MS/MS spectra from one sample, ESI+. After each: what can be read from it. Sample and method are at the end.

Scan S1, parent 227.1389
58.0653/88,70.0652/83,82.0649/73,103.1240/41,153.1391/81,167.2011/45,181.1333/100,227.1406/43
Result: Ion C11H19N2O3+, likely [M+H]+ of C11H18N2O3; structure open. Class: Carboxylic acids and derivatives. Retention 1048 s. Collision energy 50.
Peak assignments: 58.0653 C3H8N+ | 70.0652 C4H8N+ | 82.0649 C5H8N+ | 153.1391 C9H17N2+ (loss of C2H2O3) | 181.1333 C10H17N2O+ (loss of CH2O2) | 227.1406 precursor

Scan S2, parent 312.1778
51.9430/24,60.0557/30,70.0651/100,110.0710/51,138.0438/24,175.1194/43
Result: Ion C12H22N7O3+, likely [M+H]+ of C12H21N7O3; structure open. Class: Carboxylic acids and derivatives. Retention 1048 s. Collision energy 50.
Structure candidates for C12H21N7O3 [M+H]+, most likely first: histidylarginine, NC(N)=NCCCC(NC(=O)C(N)Cc1cnc[nH]1)C(=O)O: 0.20 | arginylhistidine, N=C(N)NCCCC(N)C(=O)NC(Cc1cnc[nH]1)C(=O)O: 0.15 | NC(N)=NCCCC(N)C(=O)n1cnc(CC(N)C(=O)O)c1: 0.04 | none of these: 0.61
Peak assignments: 70.0651 C4H8N+ | 110.0710 C5H8N3+ | 175.1194 C6H15N4O2+

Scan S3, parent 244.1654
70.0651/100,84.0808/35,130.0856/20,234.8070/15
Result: Ion C11H22N3O3+, likely [M+H]+ of C11H21N3O3; structure open. Class: Carboxylic acids and derivatives. Retention 1048 s. Collision energy 50.
Structure candidates for C11H21N3O3 [M+H]+, most likely first: prolyllysine, NCCCCC(NC(=O)C1CCCN1)C(=O)O: 0.15 | N6-Prolyl-Lysine, NC(CCCCNC(=O)C1CCCN1)C(=O)O: 0.05 | none of these: 0.80
Peak assignments: 70.0651 C4H8N+ | 84.0808 C5H10N+ | 130.0856 C6H12NO2+

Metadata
Sample origin: Escherichia coli
Acquired on: Thermo Orbitrap Exploris 240
Sample: dose: 4x MIC; material: culture supernatant; strain: clinical isolate; time: 4 h
Title: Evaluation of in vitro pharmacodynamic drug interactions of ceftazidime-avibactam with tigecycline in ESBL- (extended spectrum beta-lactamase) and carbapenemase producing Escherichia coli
